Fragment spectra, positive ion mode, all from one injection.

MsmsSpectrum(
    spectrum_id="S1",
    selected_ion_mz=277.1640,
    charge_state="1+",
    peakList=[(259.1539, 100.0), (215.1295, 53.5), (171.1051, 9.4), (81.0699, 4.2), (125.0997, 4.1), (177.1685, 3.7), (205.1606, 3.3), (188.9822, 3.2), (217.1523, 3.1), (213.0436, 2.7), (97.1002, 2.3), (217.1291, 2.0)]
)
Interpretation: Ion C13H25O6+, likely [M+H]+ of C13H24O6; structure open. Estimated probability 0.97. Eluted at 14.2 min.
Ranked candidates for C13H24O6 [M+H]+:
bis(2-hydroxyethyl) nonanedioate, O=C(CCCCCCCC(=O)OCCO)OCCO (48%)
9-[2-(2-hydroxyethoxy)ethoxy]-9-oxononanoic acid, O=C(O)CCCCCCCC(=O)OCCOCCO (10%)
something else (42%)

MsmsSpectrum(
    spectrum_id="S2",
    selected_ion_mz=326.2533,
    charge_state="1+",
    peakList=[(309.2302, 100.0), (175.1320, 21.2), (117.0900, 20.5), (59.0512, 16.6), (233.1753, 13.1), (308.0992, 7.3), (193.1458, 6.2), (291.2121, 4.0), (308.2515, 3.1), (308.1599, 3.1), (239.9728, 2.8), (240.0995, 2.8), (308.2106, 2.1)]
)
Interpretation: Composition C15H36NO6+; not identified further. Another ion of the same compound would help confirm this. Estimated probability 0.92. Eluted at 13.8 min.

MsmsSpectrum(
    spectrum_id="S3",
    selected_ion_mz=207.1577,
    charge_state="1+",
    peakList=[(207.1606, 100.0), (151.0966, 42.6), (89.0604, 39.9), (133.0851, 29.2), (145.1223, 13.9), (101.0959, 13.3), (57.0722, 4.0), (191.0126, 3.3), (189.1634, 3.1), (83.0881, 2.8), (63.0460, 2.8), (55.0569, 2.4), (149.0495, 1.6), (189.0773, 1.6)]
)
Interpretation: C10H22O4, seen as [M+H]+; assigned to Triethylene glycol monobutyl ether, CCCCOCCOCCOCCO. Likely class: Organooxygen compounds. Estimated probability 0.94. Eluted at 13.6 min.
Ranked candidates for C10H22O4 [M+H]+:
Triethylene glycol monobutyl ether, CCCCOCCOCCOCCO (94%)
something else (6%)

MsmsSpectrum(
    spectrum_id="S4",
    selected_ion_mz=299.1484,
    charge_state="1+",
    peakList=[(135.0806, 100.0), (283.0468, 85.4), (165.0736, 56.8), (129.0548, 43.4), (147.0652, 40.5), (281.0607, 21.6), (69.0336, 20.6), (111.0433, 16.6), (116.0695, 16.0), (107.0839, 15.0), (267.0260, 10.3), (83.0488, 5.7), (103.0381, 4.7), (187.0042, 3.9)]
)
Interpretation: Ion C15H23O6+, likely [M+H]+ of C15H22O6; structure open. Estimated probability 0.92. Eluted at 13.8 min.
Ranked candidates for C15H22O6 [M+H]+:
Cc1ccc(C2OC(CO)C(O)C(C(O)CO)O2)cc1C (7%)
CCC1(c2ccccc2)OC(C(O)CO)C(C(O)CO)O1 (3%)
something else (90%)

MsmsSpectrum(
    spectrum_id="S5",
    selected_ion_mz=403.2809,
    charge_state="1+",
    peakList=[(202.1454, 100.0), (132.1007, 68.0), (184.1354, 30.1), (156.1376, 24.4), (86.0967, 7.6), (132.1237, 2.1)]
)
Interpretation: Composition C20H39N2O6+; not identified further. Likely class: Carboxylic acids and derivatives. Estimated probability 1.00. Eluted at 13.9 min.

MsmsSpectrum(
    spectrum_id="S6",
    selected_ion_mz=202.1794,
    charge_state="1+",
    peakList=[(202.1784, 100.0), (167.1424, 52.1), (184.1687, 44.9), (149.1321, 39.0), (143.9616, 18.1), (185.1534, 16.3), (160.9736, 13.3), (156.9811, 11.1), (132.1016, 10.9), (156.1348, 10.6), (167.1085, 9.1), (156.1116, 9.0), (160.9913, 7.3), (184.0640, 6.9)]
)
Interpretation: Composition C11H24NO2+; not identified further. Estimated probability 0.98. Eluted at 14.2 min.

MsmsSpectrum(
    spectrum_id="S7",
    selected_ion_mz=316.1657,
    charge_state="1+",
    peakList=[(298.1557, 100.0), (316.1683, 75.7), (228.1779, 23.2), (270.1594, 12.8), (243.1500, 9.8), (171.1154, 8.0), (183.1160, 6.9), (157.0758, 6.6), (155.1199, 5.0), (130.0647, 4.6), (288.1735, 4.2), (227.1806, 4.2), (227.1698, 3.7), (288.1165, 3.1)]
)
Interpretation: Ion C17H22N3O3+, likely [M+H]+ of C17H21N3O3; structure open. Estimated probability 0.93. Eluted at 14.2 min.
Ranked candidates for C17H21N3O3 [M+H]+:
CC(C)CC1NC(=O)C2CC3(O)c4ccccc4NC3N2C1=O (22%)
CCC(C)C1NC(=O)C2CC3(O)c4ccccc4NC3N2C1=O (in silico) (5%)
something else (73%)

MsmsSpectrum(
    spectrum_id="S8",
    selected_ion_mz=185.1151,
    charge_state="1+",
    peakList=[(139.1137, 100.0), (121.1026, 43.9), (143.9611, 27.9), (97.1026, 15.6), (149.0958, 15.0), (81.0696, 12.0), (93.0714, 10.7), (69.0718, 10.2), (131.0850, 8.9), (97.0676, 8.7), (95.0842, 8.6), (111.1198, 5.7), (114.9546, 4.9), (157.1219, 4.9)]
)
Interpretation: Composition C10H17O3+; not identified further. Likely class: Lactones. Estimated probability 1.00. Eluted at 14.5 min.

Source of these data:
Source: Aspergillus sydowii
Acquired on: TripleTOF 5600
Preparation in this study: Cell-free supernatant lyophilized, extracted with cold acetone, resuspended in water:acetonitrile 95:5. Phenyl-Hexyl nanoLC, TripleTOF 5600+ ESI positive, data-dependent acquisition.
Treatment: 5.13 M NaCl
Time: 4 days
Strain: EXF-12860
Method: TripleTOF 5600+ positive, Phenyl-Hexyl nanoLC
Material: culture supernatant
Study: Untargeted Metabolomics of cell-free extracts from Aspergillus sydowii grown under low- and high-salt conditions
